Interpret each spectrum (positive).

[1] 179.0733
75.045: 62 "C3H7O2+"
81.070: 14
85.029: 41 "C4H5O2+ (C3H10OS lost)"
87.045: 26
89.024: 81 "C3H5O3+ (C4H10S lost)"
89.060: 14
91.055: 34
99.045: 130 "C5H7O2+ (C2H8OS lost)"
117.055: 1000 "C5H9O3+ (C2H6S lost)"
119.049: 57
119.992: 55
128.951: 73
132.970: 13
133.035: 24
135.028: 62
137.060: 13
146.962: 26
147.044: 25
151.076: 19
161.029: 29
165.056: 14
179.072: 89 "C7H15O3S+ (precursor)"
-> [M]+ of C7H15O3S: (4-carboxy-3-hydroxybutyl)-dimethylsulfanium, C[S+](C)CCC(O)CC(=O)O, or an isomer much like it. (p = 0.92). RT 37 s.

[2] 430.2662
87.056: 42 "C3H7N2O+"
96.021: 27
133.061: 917 "C4H9N2O3+"
171.149: 1000 "C9H19N2O+"
196.925: 29
199.144: 886 "C10H19N2O2+"
215.102: 175 "C9H15N2O4+"
232.129: 870 "C9H18N3O4+"
238.805: 26
253.191: 64 "C14H25N2O2+"
298.212: 138 "C15H28N3O3+"
310.316: 36
310.352: 41
-> Ion C19H36N5O6+, likely [M+H]+ of C19H35N5O6; structure open. (p = 0.98). RT 68 s.

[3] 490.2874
86.097: 566 "C5H12N+"
101.072: 40 "C4H9N2O+"
112.964: 43
128.107: 74 "C7H14NO+"
129.103: 53 "C6H13N2O+"
131.081: 34
173.128: 1000 "C8H17N2O2+"
177.087: 232 "C6H13N2O4+"
201.123: 944 "C9H17N2O3+"
269.186: 72 "C14H25N2O3+"
290.170: 246
298.991: 37
310.222: 42
310.259: 50
314.208: 99 "C15H28N3O4+"
-> Ion C21H40N5O8+, likely [M+H]+ of C21H39N5O8; structure open. (p = 0.98). RT 155 s.

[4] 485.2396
84.045: 24
120.081: 1000 "C8H10N+"
166.086: 362 "C9H12NO2+"
186.093: 33
191.118: 472 "C11H15N2O+"
192.102: 35
201.089: 31
203.118: 56 "C12H15N2O+"
213.805: 24
216.060: 23
219.113: 225 "C12H15N2O2+"
221.129: 116 "C12H17N2O2+"
231.114: 66 "C13H15N2O2+"
249.123: 310 "C13H17N2O3+"
267.134: 562 "C13H19N2O4+"
277.119: 96 "C14H17N2O4+"
302.150: 31
320.161: 137 "C16H22N3O4+"
348.155: 52
396.192: 117 "C22H26N3O4+ (C3H7NO2 lost)"
426.336: 28
467.228: 86
-> Ion C25H33N4O6+, likely [M+H]+ of C25H32N4O6; structure open. (p = 1.00). RT 197 s.
Structure candidates for C25H32N4O6 [M+H]+, most likely first: 17% CC(NC(=O)C(N)Cc1ccccc1)C(=O)NC(C(=O)NC(Cc1ccccc1)C(=O)O)C(C)O (in silico); 5% CC(O)C(NC(=O)C(Cc1ccccc1)NC(=O)CCN)C(=O)NC(Cc1ccccc1)C(=O)O; 5% CC(N)C(=O)NC(Cc1ccccc1)C(=O)NC(C(=O)NC(Cc1ccccc1)C(=O)O)C(C)O (in silico); 73% other

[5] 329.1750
79.055: 245 "C6H7+"
81.071: 348 "C6H9+"
91.055: 362 "C7H7+"
93.070: 205 "C7H9+"
105.070: 173 "C8H9+"
107.050: 139 "C7H7O+"
109.065: 1000 "C7H9O+"
117.070: 190 "C9H9+"
129.070: 217 "C10H9+"
131.086: 220 "C10H11+"
135.080: 161 "C9H11O+"
137.060: 588 "C8H9O2+"
145.065: 178 "C10H9O+"
155.086: 166 "C12H11+"
159.081: 236 "C11H11O+"
171.081: 183 "C12H11O+"
173.096: 334 "C12H13O+"
227.107: 196 "C15H15O2+"
237.127: 156 "C17H17O+ (C3H8O3 lost)"
255.139: 141 "C17H19O2+ (C3H6O2 lost)"
311.164: 246 "C20H23O3+ (H2O lost)"
329.174: 528 "C20H25O4+ (precursor)"
-> Ion formula C20H25O4+; adduct and structure open. (p = 1.00). RT 269 s.

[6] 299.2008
79.055: 159 "C6H7+"
81.071: 173 "C6H9+"
91.055: 319 "C7H7+"
93.070: 231 "C7H9+"
95.086: 542 "C7H11+"
105.070: 186 "C8H9+"
117.070: 319 "C9H9+"
119.085: 177 "C9H11+"
129.070: 516 "C10H9+"
131.086: 269 "C10H11+"
133.102: 143 "C10H13+"
143.085: 321 "C11H11+"
145.102: 203 "C11H13+"
157.101: 283 "C12H13+"
169.102: 238 "C13H13+"
171.117: 316 "C13H15+"
183.117: 141 "C14H15+"
185.132: 162 "C14H17+"
197.133: 141 "C15H17+"
263.180: 159 "C20H23+ (2 H2O lost)"
281.190: 193 "C20H25O+ (H2O lost)"
299.201: 1000 "C20H27O2+ (precursor)"
-> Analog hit: FA 20:5;O | [M+H-H2O]+ | delta -2.0157 | -H2. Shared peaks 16, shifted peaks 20. That gives C20H27O2+. Treat the relationship as a lead only. RT 282 s.

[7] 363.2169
79.055: 245 "C6H7+"
81.070: 911 "C6H9+"
90.977: 692
91.055: 407 "C7H7+"
93.070: 1000 "C7H9+"
95.086: 165 "C7H11+"
105.070: 491 "C8H9+"
109.065: 534 "C7H9O+"
111.081: 218 "C7H11O+"
117.070: 196 "C9H9+"
119.086: 156 "C9H11+"
121.065: 476 "C8H9O+"
129.070: 203 "C10H9+"
131.086: 336 "C10H11+"
133.101: 148 "C10H13+"
137.060: 701 "C8H9O2+"
141.092: 167 "C8H13O2+"
147.081: 175 "C10H11O+"
157.101: 199 "C12H13+"
158.965: 350
161.096: 549 "C11H13O+"
173.096: 180 "C12H13O+"
-> Ion C21H31O5+, likely [M+H]+ of C21H30O5; structure open. (p = 0.82). RT 282 s.
Structure candidates for C21H30O5 [M+H]+, most likely first: 6% C=C(CCCC(C)=O)C(C=O)C(CC(=O)OC)C(C=O)=CCC=C(C)C; 5% Hydrocortisone, CC12CCC(=O)C=C1CCC1C2C(O)CC2(C)C1CCC2(O)C(=O)CO; 3% CC12CC(=O)C(O)C=C1CCC1C2C(O)CC2(C)C(C(=O)CO)CCC12; 86% other

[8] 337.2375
79.055: 224 "C6H7+"
81.070: 196 "C6H9+"
83.086: 1000 "C6H11+"
91.055: 236 "C7H7+"
93.070: 484 "C7H9+"
95.086: 196 "C7H11+"
97.102: 197 "C7H13+"
105.071: 227 "C8H9+"
111.081: 508 "C7H11O+"
119.086: 189 "C9H11+"
125.096: 889 "C8H13O+"
131.086: 265 "C10H11+"
133.101: 409 "C10H13+"
139.075: 154 "C8H11O2+"
157.086: 273 "C8H13O3+"
161.133: 155 "C12H17+"
175.097: 451 "C8H15O4+"
175.112: 344 "C12H15O+"
189.091: 224
189.127: 188 "C13H17O+"
283.205: 267 "C20H27O+ (3 H2O lost)"
301.216: 724 "C20H29O2+ (2 H2O lost)"
-> Ion formula C20H33O4+; adduct and structure open. (p = 1.00). RT 326 s.

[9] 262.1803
90.977: 16
91.055: 8
93.070: 15 "C7H9+"
109.101: 12 "C8H13+"
139.063: 7
150.091: 10 "C9H12NO+"
153.078: 10
154.086: 12 "C8H12NO2+"
166.086: 16 "C9H12NO2+ (C7H12 lost)"
178.086: 209 "C10H12NO2+ (C6H12 lost)"
179.094: 5
192.102: 53 "C11H14NO2+ (C5H10 lost)"
193.110: 211 "C11H15NO2+•"
262.180: 1000 "C16H24NO2+ (precursor)"
-> Ion formula C16H24NO2+; adduct and structure open. (p = 0.98). RT 332 s.

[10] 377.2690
81.071: 293 "C6H9+"
91.055: 311 "C7H7+"
105.070: 243 "C8H9+"
117.070: 503 "C9H9+"
119.086: 243 "C9H11+"
129.070: 423 "C10H9+"
131.085: 494 "C10H11+"
141.070: 385 "C11H9+"
143.086: 227 "C11H11+"
145.101: 531 "C11H13+"
157.101: 277 "C12H13+"
159.117: 301 "C12H15+"
161.096: 227 "C11H13O+"
169.101: 649 "C13H13+"
173.133: 239 "C13H17+"
183.117: 507 "C14H15+"
201.128: 232 "C14H17O+"
201.164: 333 "C15H21+"
243.211: 358 "C18H27+"
267.211: 679 "C20H27+"
285.221: 1000 "C20H29O+ (C3H8O3 lost)"
377.270: 495 "C23H37O4+ (precursor)"
-> Ion formula C23H37O4+; adduct and structure open. (p = 0.99). RT 342 s.

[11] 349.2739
81.071: 25 "C6H9+"
83.086: 29 "C6H11+"
93.070: 33 "C7H9+"
95.086: 34 "C7H11+"
107.086: 59 "C8H11+"
119.086: 53 "C9H11+"
121.102: 38 "C9H13+"
123.081: 32
133.101: 88 "C10H13+"
135.080: 46 "C9H11O+"
135.117: 55 "C10H15+"
147.117: 27 "C11H15+"
149.096: 35 "C10H13O+"
163.149: 27 "C12H19+"
173.133: 24 "C13H17+"
175.148: 55 "C13H19+"
179.143: 45
191.143: 117
203.179: 38
275.274: 28
303.268: 182
331.263: 1000 "C22H35O2+ (H2O lost)"
-> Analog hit: FA 18:3 | [M+H-H2O]+ | delta +88.0524 | +C4H8O2. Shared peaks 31, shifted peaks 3. That gives C22H37O3+. The formula is firmer than the structure. RT 351 s.

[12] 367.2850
81.071: 89 "C6H9+"
93.070: 47 "C7H9+"
95.086: 103 "C7H11+"
99.081: 81 "C6H11O+"
107.086: 47 "C8H11+"
109.102: 49 "C8H13+"
119.086: 59 "C9H11+"
121.101: 50 "C9H13+"
123.081: 151
133.101: 84 "C10H13+"
135.081: 43
145.102: 37 "C11H13+"
153.128: 43 "C10H17O+"
179.143: 353 "C12H19O+"
251.201: 131 "C16H27O2+"
293.211: 134 "C18H29O3+ (C4H10O lost)"
293.284: 60
303.267: 174
321.277: 42
331.263: 469 "C22H35O2+ (2 H2O lost)"
349.274: 1000 "C22H37O3+ (H2O lost)"
367.286: 41 "C22H39O4+ (precursor)"
-> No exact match. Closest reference: FA 18:2;O ([M+H]+ 297.2424), shifted by +70.0419 (+C4H6O). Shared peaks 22, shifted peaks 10. Formula C22H38O4, [M+H]+. The formula is firmer than the structure. RT 367 s.

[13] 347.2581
79.055: 32 "C6H7+"
80.948: 36
81.071: 80 "C6H9+"
85.065: 47 "C5H9O+"
90.977: 31
93.070: 50 "C7H9+"
95.086: 38 "C7H11+"
97.065: 44 "C6H9O+"
107.086: 45 "C8H11+"
109.065: 49 "C7H9O+"
119.086: 51 "C9H11+"
123.081: 57 "C8H11O+"
135.081: 211 "C9H11O+"
145.101: 32 "C11H13+"
147.117: 28 "C11H15+"
177.128: 251 "C12H17O+"
179.144: 69 "C12H19O+"
191.143: 44 "C13H19O+"
291.196: 36 "C18H27O3+ (C4H8 lost)"
305.246: 38
329.247: 42
347.258: 1000 "C22H35O3+ (precursor)"
-> Ion formula C22H35O3+; adduct and structure open. (p = 0.98). RT 388 s.

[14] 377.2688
79.055: 225 "C6H7+"
81.071: 302 "C6H9+"
91.055: 260 "C7H7+"
93.070: 278 "C7H9+"
95.086: 266 "C7H11+"
119.086: 293 "C9H11+"
121.101: 266 "C9H13+"
131.086: 365 "C10H11+"
133.101: 353 "C10H13+"
135.117: 244 "C10H15+"
145.101: 324 "C11H13+"
147.116: 282 "C11H15+"
159.117: 225 "C12H15+"
173.133: 306 "C13H17+"
175.148: 256 "C13H19+"
183.117: 236 "C14H15+"
185.132: 219 "C14H17+"
187.148: 413 "C14H19+"
201.164: 420 "C15H21+"
267.211: 864 "C20H27+"
285.221: 1000 "C20H29O+ (C3H8O3 lost)"
377.269: 832 "C23H37O4+ (precursor)"
-> Ion formula C23H37O4+; adduct and structure open. (p = 1.00). RT 422 s.

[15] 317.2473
81.071: 214 "C6H9+"
91.055: 650 "C7H7+"
95.086: 168 "C7H11+"
105.070: 388 "C8H9+"
117.070: 232 "C9H9+"
119.085: 239 "C9H11+"
129.070: 177 "C10H9+"
131.086: 287 "C10H11+"
133.102: 264 "C10H13+"
141.070: 247 "C11H9+"
145.101: 263 "C11H13+"
147.117: 159 "C11H15+"
169.101: 210 "C13H13+"
173.132: 175 "C13H17+"
175.149: 155 "C13H19+"
183.117: 375
201.128: 197 "C14H17O+"
201.165: 236 "C15H21+"
243.211: 199 "C18H27+ (C3H6O2 lost)"
267.211: 465 "C20H27+ (CH6O2 lost)"
285.221: 434 "C20H29O+ (CH4O lost)"
317.249: 1000 "C21H33O2+ (precursor)"
-> Ion C21H33O2+, likely [M+H]+ of C21H32O2; structure open. Likely class: Fatty Acyls. (p = 0.75). RT 470 s.

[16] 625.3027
421.239: 17
440.196: 7
447.217: 17
465.229: 106
477.228: 8
478.237: 7
479.244: 182
480.251: 32 "C27H34N3O5+"
491.246: 10
492.253: 16
493.260: 55
506.267: 7
523.234: 9
533.255: 29 "C33H33N4O3+ (C3H8O3 lost)"
537.249: 51
550.257: 13
551.265: 66 "C33H35N4O4+ (C3H6O2 lost)"
552.273: 240 "C33H36N4O4+•"
565.281: 251 "C34H37N4O4+ (C2H4O2 lost)"
566.289: 13
593.277: 18 "C35H37N4O5+ (CH4O lost)"
625.302: 1000 "C36H41N4O6+ (precursor)"
-> Ion C36H41N4O6+, likely [M+H]+ of C36H40N4O6; structure open. Likely class: Tetrapyrroles and derivatives. (p = 0.91). RT 495 s.
Structure candidates for C36H40N4O6 [M+H]+, most likely first: 10% COC(=O)CCC1=C(C)c2cc3[nH]c(cc3C)cc3[nH]c(cc4nc(cc1n2)C(CCC(=O)OC)=C4C)c(CCC(=O)OC)c3C; 3% COC(=O)CCC1=C(C)c2cc3[nH]c(cc4[nH]c(cc5nc(cc1n2)C(CCC(=O)OC)=C5C)c(=C(C)O)c4C)c(=C(C)O)c3C; 87% other

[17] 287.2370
81.071: 62 "C6H9+"
91.055: 84 "C7H7+"
105.070: 289 "C8H9+"
117.070: 129 "C9H9+"
119.086: 72 "C9H11+"
131.086: 276 "C10H11+"
133.101: 116 "C10H13+"
143.086: 79 "C11H11+"
145.101: 123 "C11H13+"
147.117: 80 "C11H15+"
157.100: 121
159.117: 63 "C12H15+"
171.116: 177 "C13H15+"
173.133: 97 "C13H17+"
185.132: 134
187.148: 61 "C14H19+"
199.148: 86 "C15H19+ (C5H12O lost)"
203.180: 216 "C15H23+ (C5H8O lost)"
213.163: 86
243.211: 130 "C18H27+ (C2H4O lost)"
269.226: 694 "C20H29+ (H2O lost)"
287.237: 1000 "C20H31O+ (precursor)"
-> Ion formula C20H31O+; adduct and structure open. (p = 1.00). RT 506 s.

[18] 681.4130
95.086: 16 "C7H11+"
109.102: 50 "C8H13+"
140.900: 19
191.104: 19 "C10H16NaO2+"
201.922: 19
310.255: 27
339.687: 15
449.281: 43 "C31H38NaO+"
483.781: 19
501.271: 17
509.303: 33 "C33H42NaO3+"
527.313: 126 "C33H44NaO4+"
589.352: 21
603.380: 127 "C40H52NaO3+ (C2H6O3 lost)"
605.676: 17
621.390: 39
663.408: 52
681.413: 1000 "C42H58NaO6+ (precursor)"
-> Ion C42H58NaO6+, likely [M+Na]+ of C42H58O6; structure open. Likely class: Prenol lipids. (p = 0.96). RT 552 s.
Structure candidates for C42H58O6 [M+Na]+, most likely first: 30% Fucoxanthin, CC(=O)OC1CC(C)(C)C(=C=CC(C)=CC=CC(C)=CC=CC=C(C)C=CC=C(C)C(=O)CC23OC2(C)CC(O)CC3(C)C)C(C)(O)C1; 70% other

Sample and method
Organism or sample type: Stachytarpheta cayennensis
MS platform: Q Exactive
Latitude and longitude as deposited: 21.64 N, 158.07 W
Method: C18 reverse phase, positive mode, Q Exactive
Extract: methanol-water (4:1)
Material: plant
Title: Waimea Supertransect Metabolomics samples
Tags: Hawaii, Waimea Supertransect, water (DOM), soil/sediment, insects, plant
